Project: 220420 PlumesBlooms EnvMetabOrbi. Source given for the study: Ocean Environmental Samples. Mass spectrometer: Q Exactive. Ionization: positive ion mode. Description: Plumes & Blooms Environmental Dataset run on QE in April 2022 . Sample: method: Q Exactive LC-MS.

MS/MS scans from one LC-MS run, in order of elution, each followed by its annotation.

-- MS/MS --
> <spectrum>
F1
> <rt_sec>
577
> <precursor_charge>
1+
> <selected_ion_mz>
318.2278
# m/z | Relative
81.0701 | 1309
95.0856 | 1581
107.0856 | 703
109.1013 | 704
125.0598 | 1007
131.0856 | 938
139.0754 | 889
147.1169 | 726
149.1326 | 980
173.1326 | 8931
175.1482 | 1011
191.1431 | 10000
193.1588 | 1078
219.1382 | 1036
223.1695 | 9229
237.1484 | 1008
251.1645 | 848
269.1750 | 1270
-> C16H32NO5+; most likely C16H28O5 as [M+NH4]+. No structure assigned.
Fragment ions: 81.0701 C6H9+ | 95.0856 C7H11+ | 107.0856 C8H11+ | 109.1013 C8H13+ | 125.0598 C7H9O2+ | 131.0856 C10H11+ | 139.0754 C8H11O2+ | 147.1169 C11H15+ | 149.1326 C11H17+ | 173.1326 C13H17+ | 175.1482 C13H19+ | 191.1431 C13H19O+ | 193.1588 C13H21O+ | 219.1382 C14H19O2+ (loss of C2H13NO3) | 223.1695 C14H23O2+ (loss of C2H9NO3) | 237.1484 C14H21O3+ (loss of C2H11NO2) | 251.1645 C15H23O3+ (loss of CH9NO2) | 269.1750 C15H25O4+ (loss of CH7NO)

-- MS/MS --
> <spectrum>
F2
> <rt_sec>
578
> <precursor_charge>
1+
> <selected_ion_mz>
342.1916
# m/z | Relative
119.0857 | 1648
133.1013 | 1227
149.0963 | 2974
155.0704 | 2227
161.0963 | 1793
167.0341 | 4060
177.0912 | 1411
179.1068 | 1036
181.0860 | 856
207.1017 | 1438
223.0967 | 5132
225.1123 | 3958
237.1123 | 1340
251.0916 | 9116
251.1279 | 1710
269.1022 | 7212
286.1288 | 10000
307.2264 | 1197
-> Ion formula C17H28NO6+; adduct and structure open.
Fragment ions: 119.0857 C9H11+ | 133.1013 C10H13+ | 149.0963 C10H13O+ | 155.0704 C8H11O3+ | 161.0963 C11H13O+ | 167.0341 C8H7O4+ | 177.0912 C11H13O2+ | 179.1068 C11H15O2+ | 181.0860 C10H13O3+ | 207.1017 C12H15O3+ | 223.0967 C12H15O4+ | 225.1123 C12H17O4+ | 237.1123 C13H17O4+ | 251.1279 C14H19O4+ (loss of C3H9NO2) | 269.1022 C13H17O6+ (loss of C4H11N) | 286.1288 C13H20NO6+ (loss of C4H8)

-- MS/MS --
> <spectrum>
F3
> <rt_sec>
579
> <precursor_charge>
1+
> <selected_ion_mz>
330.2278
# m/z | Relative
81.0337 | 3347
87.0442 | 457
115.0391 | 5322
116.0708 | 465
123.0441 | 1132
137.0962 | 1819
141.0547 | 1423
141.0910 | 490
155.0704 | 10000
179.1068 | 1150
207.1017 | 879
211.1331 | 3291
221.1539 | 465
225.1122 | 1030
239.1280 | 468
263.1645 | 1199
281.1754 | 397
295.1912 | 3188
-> C17H32NO5+; most likely C17H28O5 as [M+NH4]+. No structure assigned.
Fragment ions: 81.0337 C5H5O+ | 87.0442 C4H7O2+ | 115.0391 C5H7O3+ | 123.0441 C7H7O2+ | 137.0962 C9H13O+ | 141.0547 C7H9O3+ | 141.0910 C8H13O2+ | 155.0704 C8H11O3+ | 179.1068 C11H15O2+ | 211.1331 C12H19O3+ | 221.1539 C14H21O2+ | 263.1645 C16H23O3+ (loss of CH9NO2) | 295.1912 C17H27O4+ (loss of H2O + NH3)

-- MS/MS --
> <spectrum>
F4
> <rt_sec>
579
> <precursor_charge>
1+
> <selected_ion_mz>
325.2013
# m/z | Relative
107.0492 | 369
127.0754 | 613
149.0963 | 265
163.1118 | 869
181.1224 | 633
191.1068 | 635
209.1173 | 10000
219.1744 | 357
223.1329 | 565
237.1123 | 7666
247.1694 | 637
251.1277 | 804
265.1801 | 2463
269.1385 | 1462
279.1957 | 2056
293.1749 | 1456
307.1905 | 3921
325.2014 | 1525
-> Ion formula C18H29O5+; adduct and structure open.
Fragment ions: 127.0754 C7H11O2+ | 163.1118 C11H15O+ | 181.1224 C11H17O2+ | 191.1068 C12H15O2+ | 209.1173 C12H17O3+ | 223.1329 C13H19O3+ | 237.1123 C13H17O4+ (loss of C5H12O) | 247.1694 C16H23O2+ (loss of C2H6O3) | 251.1277 C14H19O4+ (loss of C4H10O) | 265.1801 C16H25O3+ (loss of C2H4O2) | 269.1385 C14H21O5+ (loss of C4H8) | 279.1957 C17H27O3+ (loss of CH2O2) | 293.1749 C17H25O4+ (loss of CH4O) | 307.1905 C18H27O4+ (loss of H2O) | 325.2014 C18H29O5+ (precursor)

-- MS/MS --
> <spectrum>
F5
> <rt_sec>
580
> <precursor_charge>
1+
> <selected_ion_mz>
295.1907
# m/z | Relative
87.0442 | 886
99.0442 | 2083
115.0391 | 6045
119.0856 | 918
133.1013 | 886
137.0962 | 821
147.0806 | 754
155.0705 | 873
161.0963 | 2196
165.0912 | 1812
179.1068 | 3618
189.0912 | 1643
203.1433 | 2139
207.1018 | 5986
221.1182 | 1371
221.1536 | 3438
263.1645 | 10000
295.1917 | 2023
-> Ion formula C17H27O4+; adduct and structure open.
Fragment ions: 87.0442 C4H7O2+ | 99.0442 C5H7O2+ | 115.0391 C5H7O3+ | 119.0856 C9H11+ | 133.1013 C10H13+ | 137.0962 C9H13O+ | 147.0806 C10H11O+ | 155.0705 C8H11O3+ | 161.0963 C11H13O+ | 165.0912 C10H13O2+ | 179.1068 C11H15O2+ | 203.1433 C14H19O+ (loss of C3H8O3) | 207.1018 C12H15O3+ (loss of C5H12O) | 221.1182 C13H17O3+ (loss of C4H10O) | 221.1536 C14H21O2+ (loss of C3H6O2) | 263.1645 C16H23O3+ (loss of CH4O) | 295.1917 C17H27O4+ (precursor)

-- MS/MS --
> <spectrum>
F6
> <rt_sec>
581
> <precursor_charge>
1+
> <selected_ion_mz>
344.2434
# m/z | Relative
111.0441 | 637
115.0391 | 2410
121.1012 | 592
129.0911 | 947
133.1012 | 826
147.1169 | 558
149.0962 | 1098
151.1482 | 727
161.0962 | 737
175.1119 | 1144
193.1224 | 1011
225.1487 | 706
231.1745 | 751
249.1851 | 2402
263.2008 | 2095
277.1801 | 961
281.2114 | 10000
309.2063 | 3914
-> Ion formula C18H34NO5+; adduct and structure open.
Fragment ions: 111.0441 C6H7O2+ | 115.0391 C5H7O3+ | 121.1012 C9H13+ | 129.0911 C7H13O2+ | 133.1012 C10H13+ | 147.1169 C11H15+ | 149.0962 C10H13O+ | 151.1482 C11H19+ | 161.0962 C11H13O+ | 175.1119 C12H15O+ | 225.1487 C13H21O3+ | 231.1745 C16H23O+ | 249.1851 C16H25O2+ (loss of C2H9NO3) | 263.2008 C17H27O2+ (loss of CH7NO3) | 277.1801 C17H25O3+ (loss of CH9NO2) | 281.2114 C17H29O3+ (loss of CH5NO2) | 309.2063 C18H29O4+ (loss of H2O + NH3)

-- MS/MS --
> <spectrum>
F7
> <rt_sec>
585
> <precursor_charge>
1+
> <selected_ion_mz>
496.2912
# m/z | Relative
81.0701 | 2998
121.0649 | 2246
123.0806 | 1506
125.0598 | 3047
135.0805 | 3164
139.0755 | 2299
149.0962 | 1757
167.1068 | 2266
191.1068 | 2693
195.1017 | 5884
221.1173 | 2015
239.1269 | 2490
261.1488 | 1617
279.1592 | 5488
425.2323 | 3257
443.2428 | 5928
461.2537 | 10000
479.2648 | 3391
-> C26H42NO8+; most likely C26H38O8 as [M+NH4]+. No structure assigned.
Fragment ions: 81.0701 C6H9+ | 121.0649 C8H9O+ | 123.0806 C8H11O+ | 125.0598 C7H9O2+ | 135.0805 C9H11O+ | 139.0755 C8H11O2+ | 149.0962 C10H13O+ | 167.1068 C10H15O2+ | 191.1068 C12H15O2+ | 195.1017 C11H15O3+ | 221.1173 C13H17O3+ | 261.1488 C16H21O3+ | 279.1592 C16H23O4+ | 425.2323 C26H33O5+ (loss of H9NO3) | 443.2428 C26H35O6+ (loss of 2 H2O + NH3) | 461.2537 C26H37O7+ (loss of H2O + NH3) | 479.2648 C26H39O8+ (loss of NH3)

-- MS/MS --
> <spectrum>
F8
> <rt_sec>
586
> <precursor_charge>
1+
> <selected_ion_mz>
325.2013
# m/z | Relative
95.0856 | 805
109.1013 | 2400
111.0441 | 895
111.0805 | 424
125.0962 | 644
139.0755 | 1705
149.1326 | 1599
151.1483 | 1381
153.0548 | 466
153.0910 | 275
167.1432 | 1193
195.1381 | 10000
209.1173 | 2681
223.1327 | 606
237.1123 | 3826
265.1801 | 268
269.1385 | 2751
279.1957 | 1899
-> Ion formula C18H29O5+; adduct and structure open.
Fragment ions: 95.0856 C7H11+ | 109.1013 C8H13+ | 111.0441 C6H7O2+ | 111.0805 C7H11O+ | 125.0962 C8H13O+ | 139.0755 C8H11O2+ | 149.1326 C11H17+ | 151.1483 C11H19+ | 153.0548 C8H9O3+ | 167.1432 C11H19O+ | 195.1381 C12H19O2+ | 209.1173 C12H17O3+ | 223.1327 C13H19O3+ | 237.1123 C13H17O4+ (loss of C5H12O) | 269.1385 C14H21O5+ (loss of C4H8) | 279.1957 C17H27O3+ (loss of CH2O2)

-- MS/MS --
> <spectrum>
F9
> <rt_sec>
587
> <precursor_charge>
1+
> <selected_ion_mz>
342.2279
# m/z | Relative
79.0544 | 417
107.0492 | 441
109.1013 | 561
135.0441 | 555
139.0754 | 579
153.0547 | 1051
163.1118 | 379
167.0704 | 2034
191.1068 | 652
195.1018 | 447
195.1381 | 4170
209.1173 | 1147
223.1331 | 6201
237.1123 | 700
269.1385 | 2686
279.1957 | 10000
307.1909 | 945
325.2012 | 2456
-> C18H32NO5+; most likely C18H28O5 as [M+NH4]+. No structure assigned.
Fragment ions: 79.0544 C6H7+ | 107.0492 C7H7O+ | 109.1013 C8H13+ | 135.0441 C8H7O2+ | 139.0754 C8H11O2+ | 153.0547 C8H9O3+ | 167.0704 C9H11O3+ | 195.1018 C11H15O3+ | 195.1381 C12H19O2+ | 209.1173 C12H17O3+ | 223.1331 C13H19O3+ | 269.1385 C14H21O5+ (loss of C4H11N) | 279.1957 C17H27O3+ (loss of CH5NO2) | 307.1909 C18H27O4+ (loss of H2O + NH3) | 325.2012 C18H29O5+ (loss of NH3)

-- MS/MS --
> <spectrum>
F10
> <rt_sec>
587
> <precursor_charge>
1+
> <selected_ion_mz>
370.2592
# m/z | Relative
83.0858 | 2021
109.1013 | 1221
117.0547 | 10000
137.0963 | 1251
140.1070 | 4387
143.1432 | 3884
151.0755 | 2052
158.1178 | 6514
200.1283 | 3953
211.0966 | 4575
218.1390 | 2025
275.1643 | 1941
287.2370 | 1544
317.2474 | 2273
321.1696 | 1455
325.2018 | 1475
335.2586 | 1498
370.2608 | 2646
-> Ion formula C20H36NO5+; adduct and structure open.
Fragment ions: 83.0858 C6H11+ | 109.1013 C8H13+ | 117.0547 C5H9O3+ | 137.0963 C9H13O+ | 143.1432 C9H19O+ | 151.0755 C9H11O2+ | 158.1178 C8H16NO2+ | 200.1283 C10H18NO3+ | 211.0966 C11H15O4+ | 218.1390 C10H20NO4+ | 275.1643 C17H23O3+ (loss of C3H13NO2) | 325.2018 C18H29O5+ (loss of C2H7N) | 370.2608 C20H36NO5+ (precursor)

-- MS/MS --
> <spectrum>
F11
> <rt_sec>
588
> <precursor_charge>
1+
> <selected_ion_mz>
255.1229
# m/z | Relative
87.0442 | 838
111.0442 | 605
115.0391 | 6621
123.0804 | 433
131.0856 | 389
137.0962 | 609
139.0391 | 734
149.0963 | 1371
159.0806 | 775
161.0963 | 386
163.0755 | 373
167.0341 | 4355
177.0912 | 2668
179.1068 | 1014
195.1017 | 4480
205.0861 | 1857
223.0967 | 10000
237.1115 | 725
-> Ion formula C13H19O5+; adduct and structure open.
Fragment ions: 87.0442 C4H7O2+ | 111.0442 C6H7O2+ | 115.0391 C5H7O3+ | 123.0804 C8H11O+ | 137.0962 C9H13O+ | 139.0391 C7H7O3+ | 149.0963 C10H13O+ | 159.0806 C11H11O+ (loss of C2H8O4) | 167.0341 C8H7O4+ (loss of C5H12O) | 177.0912 C11H13O2+ (loss of C2H6O3) | 179.1068 C11H15O2+ (loss of C2H4O3) | 195.1017 C11H15O3+ (loss of C2H4O2) | 205.0861 C12H13O3+ (loss of CH6O2) | 223.0967 C12H15O4+ (loss of CH4O) | 237.1115 C13H17O4+ (loss of H2O)

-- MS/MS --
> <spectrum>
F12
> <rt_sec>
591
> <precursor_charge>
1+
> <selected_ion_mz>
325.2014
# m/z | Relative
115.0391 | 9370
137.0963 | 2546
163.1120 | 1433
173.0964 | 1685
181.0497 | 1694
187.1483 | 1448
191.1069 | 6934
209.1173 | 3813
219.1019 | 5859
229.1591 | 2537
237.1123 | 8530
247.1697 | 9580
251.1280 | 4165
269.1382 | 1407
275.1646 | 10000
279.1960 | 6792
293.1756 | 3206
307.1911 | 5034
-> Ion formula C18H29O5+; adduct and structure open.
Fragment ions: 115.0391 C5H7O3+ | 137.0963 C9H13O+ | 163.1120 C11H15O+ | 173.0964 C12H13O+ | 181.0497 C9H9O4+ | 187.1483 C14H19+ | 191.1069 C12H15O2+ | 209.1173 C12H17O3+ | 229.1591 C16H21O+ (loss of C2H8O4) | 237.1123 C13H17O4+ (loss of C5H12O) | 247.1697 C16H23O2+ (loss of C2H6O3) | 251.1280 C14H19O4+ (loss of C4H10O) | 269.1382 C14H21O5+ (loss of C4H8) | 275.1646 C17H23O3+ (loss of CH6O2) | 279.1960 C17H27O3+ (loss of CH2O2) | 293.1756 C17H25O4+ (loss of CH4O) | 307.1911 C18H27O4+ (loss of H2O)
